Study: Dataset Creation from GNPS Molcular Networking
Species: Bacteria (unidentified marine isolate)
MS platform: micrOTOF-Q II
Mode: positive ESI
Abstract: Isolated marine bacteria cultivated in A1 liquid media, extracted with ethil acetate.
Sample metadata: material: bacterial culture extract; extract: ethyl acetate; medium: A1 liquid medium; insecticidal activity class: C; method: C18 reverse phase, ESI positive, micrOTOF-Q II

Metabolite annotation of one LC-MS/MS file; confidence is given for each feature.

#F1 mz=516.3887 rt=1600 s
intense: 359.2032 [C18H31O7+] 499.3605 [C28H51O7+ loss of NH3]
moderate: 121.0663 271.1521 [C14H23O5+] 291.2330 305.2482 315.1815 [C16H27O6+] 335.2546 349.2697 355.2187 360.2044 413.3034 [C27H41O3+] 500.3654 516.3874 [C28H54NO7+ precursor]
-> Likely formula C28H50O7 ([M+NH4]+, ion C28H54NO7+). (p = 0.96).
Chance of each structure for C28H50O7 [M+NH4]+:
CCCCCCCCCCc1ccc(OCCOCCOCCOCCOCCOCCO)cc1, p=0.19
something else, p=0.81

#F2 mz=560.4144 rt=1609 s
intense: 291.2296 [C19H31O2+] 403.2300 [C20H35O8+] 543.3865 [C30H55O8+ loss of NH3] 560.4118 [C30H58NO8+ precursor]
moderate: 121.0651 [C8H9O+] 133.0874 292.2337 305.2453 [C20H33O2+] 335.2540 349.2753 399.2382 404.2396 525.3745 [C30H53O7+ loss of H2O + NH3] 544.3874
-> Likely formula C30H54O8 ([M+NH4]+, ion C30H58NO8+). (p = 0.94)

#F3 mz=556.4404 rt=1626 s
intense: 539.4094 [C28H59O9+ loss of NH3] 540.4135 543.3807 556.4380 [C28H62NO9+ precursor]
moderate: 121.0551 133.0843 [C6H13O3+] 291.2300 [C19H31O2+] 301.2704 [C18H37O3+] 305.2443 [C20H33O2+] 371.2263 [C16H35O9+] 372.2200 [C15H34NO9+] 402.2573 403.2294 541.4161
-> The ion is C28H62NO9+. Class: Organooxygen compounds. (p = 0.98)

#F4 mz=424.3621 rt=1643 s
intense: 407.3326 [C22H47O6+ loss of NH3] 408.3326 [C21H46NO6+ loss of CH4]
moderate: 133.0844 285.1784 301.2732 355.2668 363.2989 365.1904 409.3422
faint: 89.0539 239.1383 291.2215 335.2534 373.2723
-> The ion is C22H50NO6+. Class: Organooxygen compounds. (p = 0.96)

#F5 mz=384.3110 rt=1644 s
intense: 121.0633 [C8H9O+] 291.2291 [C19H31O2+ loss of C3H11NO2]
moderate: 91.0500 103.0508 104.0630 105.0685 [C8H9+] 107.0511 122.0668 165.0887 [C10H13O2+] 292.2352
faint: 117.0669 118.0768 131.0816 166.0959
-> Likely formula C22H38O4 ([M+NH4]+, ion C22H42NO4+). (p = 0.92).
Chance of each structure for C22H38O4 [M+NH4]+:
1-[2-[2-(2-methoxyethoxy)ethoxy]ethoxy]-4-nonylbenzene, CCCCCCCCCc1ccc(OCCOCCOCCOC)cc1, p=0.46
something else, p=0.54

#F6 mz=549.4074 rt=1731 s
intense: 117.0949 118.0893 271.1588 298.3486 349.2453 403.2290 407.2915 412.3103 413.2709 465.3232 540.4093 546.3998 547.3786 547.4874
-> No annotation.

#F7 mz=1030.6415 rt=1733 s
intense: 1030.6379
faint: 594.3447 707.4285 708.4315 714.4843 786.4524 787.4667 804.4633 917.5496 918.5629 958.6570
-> Level 3: related to the [M+Na]+ ion of Surfactin C, CC(C)CCCCCCCCCC1CC(=O)NC(CCC(=O)O)C(=O)NC(CC(C)C)C(=O)NC(CC(C)C)C(=O)NC(C(C)C)C(=O)NC(CC(=O)O)C(=O)NC(CC(C)C)C(=O)NC(CC(C)C)C(=O)O1, with -C2H4 (-28.0313 Da). So [M+Na]+ of C51H89N7O13. Most simply C2H4 fewer (chain two carbons shorter), position undetermined. The scaffold is a hypothesis.

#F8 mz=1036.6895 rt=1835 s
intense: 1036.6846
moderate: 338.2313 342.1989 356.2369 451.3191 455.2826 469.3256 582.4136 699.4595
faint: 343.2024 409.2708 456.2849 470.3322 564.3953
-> Likely formula C53H93N7O13 ([M+H]+, ion C53H94N7O13+). (p = 0.93)
